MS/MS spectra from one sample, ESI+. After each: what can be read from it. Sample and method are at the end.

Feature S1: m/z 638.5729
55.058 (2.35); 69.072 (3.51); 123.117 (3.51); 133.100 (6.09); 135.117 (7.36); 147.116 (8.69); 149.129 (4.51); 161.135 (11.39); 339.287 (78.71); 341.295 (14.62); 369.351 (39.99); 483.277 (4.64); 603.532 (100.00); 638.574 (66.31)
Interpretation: Head-group and chain ions give diacylglycerol: DG 18:1_18:1, C39H72O5, [M+NH4]+. Retention time: 8.0 min.
Peak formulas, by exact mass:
- 638.574: precursor
- 603.532: C39H71O4+
- 339.287: C21H39O3+
- 147.116: C11H15+
- 135.117: C10H15+

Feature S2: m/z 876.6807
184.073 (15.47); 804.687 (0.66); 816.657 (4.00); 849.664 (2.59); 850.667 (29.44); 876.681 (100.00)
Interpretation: Level 3: PC O-44:6 | C52H94NO7P | [M+H]+. Retention time: 8.2 min.
Peak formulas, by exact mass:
- 876.681: precursor
- 850.667: C50H93NO7P+
- 816.657: C50H91NO5P+
- 184.073: C5H15NO4P+

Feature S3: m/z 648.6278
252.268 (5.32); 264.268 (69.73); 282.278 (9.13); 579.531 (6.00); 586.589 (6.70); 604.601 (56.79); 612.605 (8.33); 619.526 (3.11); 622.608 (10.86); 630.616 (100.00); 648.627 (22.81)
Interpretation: ceramide; Cer 18:1;O2/24:1; C42H81NO3; [M+H]+. Double-bond positions are not determined. Retention time: 8.5 min.
Peak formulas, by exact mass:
- 648.627: precursor
- 630.616: C42H80NO2+
- 622.608: C40H80NO3+
- 612.605: C42H78NO+
- 604.601: C40H78NO2+
- 586.589: C40H76NO+
- 282.278: C18H36NO+
- 264.268: C18H34N+
- 252.268: C17H34N+

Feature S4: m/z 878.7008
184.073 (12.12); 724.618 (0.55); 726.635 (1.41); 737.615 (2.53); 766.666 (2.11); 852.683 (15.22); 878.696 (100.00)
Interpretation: Level 3: PC O-44:5 | C52H96NO7P | [M+H]+. Retention time: 8.8 min.
Peak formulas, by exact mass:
- 878.696: precursor
- 852.683: C50H95NO7P+
- 184.073: C5H15NO4P+

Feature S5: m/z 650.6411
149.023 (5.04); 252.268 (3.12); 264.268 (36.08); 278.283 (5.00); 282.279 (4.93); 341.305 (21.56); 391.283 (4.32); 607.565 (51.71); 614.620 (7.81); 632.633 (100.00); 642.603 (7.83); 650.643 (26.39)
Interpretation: Lipid: Cer 18:1;O2/24:0 (C42H83NO3, [M+H]+). Double-bond positions are not determined. Retention time: 8.9 min.
Peak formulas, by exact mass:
- 650.643: precursor
- 632.633: C42H82NO2+
- 614.620: C42H80NO+
- 341.305: C21H41O3+
- 282.279: C18H36NO+
- 278.283: C19H36N+
- 264.268: C18H34N+

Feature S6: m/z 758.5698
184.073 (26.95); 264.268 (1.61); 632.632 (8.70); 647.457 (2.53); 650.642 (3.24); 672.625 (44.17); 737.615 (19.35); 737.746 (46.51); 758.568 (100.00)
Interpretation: [M+H]+ of PC 34:2, C42H80NO8P (rule-based lipid annotation). Retention time: 9.0 min.
Peak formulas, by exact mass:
- 758.568: precursor
- 184.073: C5H15NO4P+

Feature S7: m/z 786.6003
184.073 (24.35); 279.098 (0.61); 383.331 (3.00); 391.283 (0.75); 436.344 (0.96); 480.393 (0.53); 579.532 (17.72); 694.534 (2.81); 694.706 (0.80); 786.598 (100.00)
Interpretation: PC 36:2, C44H84NO8P, [M+H]+; phosphatidylcholine by its class-specific fragments. Only the total of carbons and double bonds is known. Retention time: 9.6 min.
Peak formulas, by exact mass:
- 786.598: precursor
- 694.534: C37H77NO8P+
- 579.532: C37H71O4+
- 383.331: C27H43O+
- 184.073: C5H15NO4P+

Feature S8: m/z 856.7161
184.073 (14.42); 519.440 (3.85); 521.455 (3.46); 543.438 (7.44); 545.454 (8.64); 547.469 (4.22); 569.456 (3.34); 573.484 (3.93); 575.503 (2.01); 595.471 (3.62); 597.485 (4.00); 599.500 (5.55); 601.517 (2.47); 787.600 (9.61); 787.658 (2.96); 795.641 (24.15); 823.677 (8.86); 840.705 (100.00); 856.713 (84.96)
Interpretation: No confident match or formula. Retention time: 9.7 min.

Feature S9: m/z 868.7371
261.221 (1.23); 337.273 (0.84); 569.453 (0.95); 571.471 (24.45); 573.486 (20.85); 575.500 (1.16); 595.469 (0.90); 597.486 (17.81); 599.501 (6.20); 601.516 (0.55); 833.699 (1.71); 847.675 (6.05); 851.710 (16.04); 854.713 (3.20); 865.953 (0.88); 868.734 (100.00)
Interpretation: Level 3: TG 52:6 | C55H94O6 | [M+NH4]+. Retention time: 9.8 min.
Peak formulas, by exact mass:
- 868.734: precursor
- 851.710: C55H95O6+
- 833.699: C55H93O5+
- 599.501: C39H67O4+
- 597.486: C39H65O4+
- 575.500: C37H67O4+
- 573.486: C37H65O4+
- 571.471: C37H63O4+
- 261.221: C18H29O+

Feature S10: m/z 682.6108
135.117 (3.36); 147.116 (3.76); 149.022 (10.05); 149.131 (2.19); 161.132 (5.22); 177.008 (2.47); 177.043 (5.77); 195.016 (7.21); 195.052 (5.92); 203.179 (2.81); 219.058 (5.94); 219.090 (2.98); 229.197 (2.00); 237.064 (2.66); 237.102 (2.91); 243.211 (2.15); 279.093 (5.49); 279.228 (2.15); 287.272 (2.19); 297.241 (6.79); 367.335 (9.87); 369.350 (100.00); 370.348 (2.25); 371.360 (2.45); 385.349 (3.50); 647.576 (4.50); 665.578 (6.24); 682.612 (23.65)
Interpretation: Lipid CE 18:2;O (C45H76O3, [M+NH4]+); chains and positions are not fixed. Retention time: 9.9 min.
Peak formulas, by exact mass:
- 682.612: precursor
- 647.576: C45H75O2+
- 369.350: C27H45+
- 367.335: C27H43+
- 297.241: C18H33O3+
- 161.132: C12H17+
- 149.022: C8H5O3+

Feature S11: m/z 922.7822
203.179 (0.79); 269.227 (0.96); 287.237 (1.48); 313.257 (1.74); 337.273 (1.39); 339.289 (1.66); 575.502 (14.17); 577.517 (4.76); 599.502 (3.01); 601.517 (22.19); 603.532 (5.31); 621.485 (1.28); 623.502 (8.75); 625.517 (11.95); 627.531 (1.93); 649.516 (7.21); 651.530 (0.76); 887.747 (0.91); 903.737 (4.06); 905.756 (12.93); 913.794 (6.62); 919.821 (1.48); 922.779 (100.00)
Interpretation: [M+NH4]+ of TG 56:7, C59H100O6 (rule-based lipid annotation). Retention time: 10.3 min.
Peak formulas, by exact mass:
- 922.779: precursor
- 905.756: C59H101O6+
- 887.747: C59H99O5+
- 649.516: C43H69O4+
- 627.531: C41H71O4+
- 625.517: C41H69O4+
- 623.502: C41H67O4+
- 621.485: C41H65O4+
- 603.532: C39H71O4+
- 601.517: C39H69O4+
- 599.502: C39H67O4+
- 577.517: C37H69O4+
- 575.502: C37H67O4+
- 339.289: C21H39O3+
- 337.273: C21H37O3+
- 287.237: C20H31O+
- 269.227: C20H29+

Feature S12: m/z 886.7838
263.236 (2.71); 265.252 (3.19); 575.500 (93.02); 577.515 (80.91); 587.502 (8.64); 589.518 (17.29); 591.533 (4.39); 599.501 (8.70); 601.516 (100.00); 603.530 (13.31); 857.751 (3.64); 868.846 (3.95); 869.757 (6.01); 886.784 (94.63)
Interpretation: triacylglycerol; TG 53:4; C56H100O6; [M+NH4]+. Only the total of carbons and double bonds is known. Retention time: 10.4 min.
Peak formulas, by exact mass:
- 886.784: precursor
- 869.757: C56H101O6+
- 603.530: C39H71O4+
- 601.516: C39H69O4+
- 599.501: C39H67O4+
- 591.533: C38H71O4+
- 589.518: C38H69O4+
- 587.502: C38H67O4+
- 577.515: C37H69O4+
- 575.500: C37H67O4+

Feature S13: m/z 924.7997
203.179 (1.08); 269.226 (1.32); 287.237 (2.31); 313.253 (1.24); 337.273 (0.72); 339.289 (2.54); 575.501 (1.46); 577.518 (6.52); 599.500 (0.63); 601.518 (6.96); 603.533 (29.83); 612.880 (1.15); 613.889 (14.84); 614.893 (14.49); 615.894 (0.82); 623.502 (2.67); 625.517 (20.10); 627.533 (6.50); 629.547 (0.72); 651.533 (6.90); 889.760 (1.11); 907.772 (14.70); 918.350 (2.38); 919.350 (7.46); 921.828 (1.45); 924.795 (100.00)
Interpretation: Lipid: TG 56:6 (C59H102O6, [M+NH4]+). Sum composition; the individual chains are not resolved. Retention time: 10.4 min.
Peak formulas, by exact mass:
- 924.795: precursor
- 907.772: C59H103O6+
- 651.533: C43H71O4+
- 627.533: C41H71O4+
- 625.517: C41H69O4+
- 623.502: C41H67O4+
- 603.533: C39H71O4+
- 601.518: C39H69O4+
- 577.518: C37H69O4+
- 575.501: C37H67O4+
- 339.289: C21H39O3+
- 313.253: C22H33O+
- 287.237: C20H31O+
- 269.226: C20H29+

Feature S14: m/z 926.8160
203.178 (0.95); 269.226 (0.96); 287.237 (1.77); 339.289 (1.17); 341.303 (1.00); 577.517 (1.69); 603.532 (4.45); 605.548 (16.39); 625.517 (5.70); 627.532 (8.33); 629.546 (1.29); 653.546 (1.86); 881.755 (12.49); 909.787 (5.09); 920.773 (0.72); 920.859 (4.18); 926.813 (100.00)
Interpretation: triacylglycerol; TG 56:5; C59H104O6; [M+NH4]+. Retention time: 10.7 min.
Peak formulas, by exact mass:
- 926.813: precursor
- 909.787: C59H105O6+
- 881.755: C57H101O6+
- 653.546: C43H73O4+
- 629.546: C41H73O4+
- 627.532: C41H71O4+
- 625.517: C41H69O4+
- 605.548: C39H73O4+
- 603.532: C39H71O4+
- 577.517: C37H69O4+
- 341.303: C21H41O3+
- 339.289: C21H39O3+
- 287.237: C20H31O+
- 269.226: C20H29+
- 203.178: C15H23+

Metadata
Sample origin: Homo sapiens
Material: plasma
Project: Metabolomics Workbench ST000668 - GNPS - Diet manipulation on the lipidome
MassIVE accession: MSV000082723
